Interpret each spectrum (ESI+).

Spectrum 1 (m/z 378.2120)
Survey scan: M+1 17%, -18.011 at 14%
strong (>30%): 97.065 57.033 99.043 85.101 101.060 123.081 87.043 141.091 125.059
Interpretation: Tentative composition C17H32NO8+. Estimated probability 0.72. Eluted at 194 s. Energy setting: 30.
Peak assignments: m/z 57.033 C3H5O+; m/z 85.101 C6H13+; m/z 87.043 C4H7O2+; m/z 97.065 C6H9O+; m/z 99.043 C5H7O2+; m/z 101.060 C5H9O2+; m/z 123.081 C8H11O+; m/z 125.059 C7H9O2+; m/z 141.091 C8H13O2+

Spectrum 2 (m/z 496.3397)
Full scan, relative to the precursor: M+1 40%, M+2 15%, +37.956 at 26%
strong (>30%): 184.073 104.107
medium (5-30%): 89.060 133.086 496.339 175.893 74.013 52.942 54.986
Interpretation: [M+H]+ of LPC 16:0, C24H50NO7P (rule-based lipid annotation). Eluted at 195 s. Energy setting: 30.
Peak assignments: m/z 104.107 C5H14NO+; m/z 184.073 C5H15NO4P+; m/z 496.339 C24H51NO7P+ precursor

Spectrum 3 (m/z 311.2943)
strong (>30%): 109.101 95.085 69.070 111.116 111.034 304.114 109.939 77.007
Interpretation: Ion formula C20H39O2+; adduct and structure open. Estimated probability 0.92. Eluted at 195 s. Energy setting: 30.
Structure candidates for C20H38O2 [M+H]+, most likely first: 2-[(9Z,12Z)-octadeca-9,12-dienoxy]ethanol, CCCCCC=CCC=CCCCCCCCCOCCO: 12%; 5-hydroxy-4,6,8,10,12-pentamethylpentadec-6-en-3-one, CCCC(C)CC(C)CC(C)C=C(C)C(O)C(C)C(=O)CC: 8%; 3-hydroxy-4,6,8,10,12-pentamethylpentadec-6-en-5-one, CCCC(C)CC(C)CC(C)C=C(C)C(=O)C(C)C(O)CC: 7%; something else: 73%
Peak assignments: m/z 69.070 C5H9+; m/z 95.085 C7H11+; m/z 109.101 C8H13+; m/z 111.116 C8H15+

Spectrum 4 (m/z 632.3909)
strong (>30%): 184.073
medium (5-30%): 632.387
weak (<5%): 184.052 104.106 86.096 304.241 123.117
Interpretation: Ion formula C32H59NO9P+; adduct and structure open. Estimated probability 0.93. Eluted at 195 s. Energy setting: 30.
Peak assignments: m/z 184.073 C5H15NO4P+; m/z 632.387 C32H59NO9P+ precursor

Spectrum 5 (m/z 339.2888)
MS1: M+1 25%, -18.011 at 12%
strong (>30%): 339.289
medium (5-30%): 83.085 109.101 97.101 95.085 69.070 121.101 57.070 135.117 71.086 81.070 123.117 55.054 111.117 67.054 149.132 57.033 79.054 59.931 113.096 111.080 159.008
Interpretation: Ion formula C21H39O3+; adduct and structure open. May be an in-source fragment. Estimated probability 1.00. Eluted at 196 s. Energy setting: 30.
Peak assignments: m/z 55.054 C4H7+; m/z 57.033 C3H5O+; m/z 57.070 C4H9+; m/z 67.054 C5H7+; m/z 69.070 C5H9+; m/z 71.086 C5H11+; m/z 79.054 C6H7+; m/z 81.070 C6H9+; m/z 83.085 C6H11+; m/z 95.085 C7H11+; m/z 97.101 C7H13+; m/z 109.101 C8H13+; m/z 111.080 C7H11O+; m/z 111.117 C8H15+; m/z 113.096 C7H13O+; m/z 121.101 C9H13+; m/z 123.117 C9H15+; m/z 135.117 C10H15+; m/z 149.132 C11H17+; m/z 339.289 C21H39O3+ precursor

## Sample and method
Source: Caenorhabditis elegans
Mass spectrometer: Thermo Orbitrap ID-X Tribrid
Study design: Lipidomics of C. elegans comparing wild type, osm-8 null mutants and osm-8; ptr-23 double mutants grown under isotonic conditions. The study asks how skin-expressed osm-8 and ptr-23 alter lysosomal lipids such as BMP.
Run details: time: day 1 adult; medium: NGM plates with OP50, 51 mM NaCl; material: whole worms (day 1 adults); method: positive mode lipidomics, C18; genotype: osm-8(dr170) ptr-23(dr180) double mutant
Study: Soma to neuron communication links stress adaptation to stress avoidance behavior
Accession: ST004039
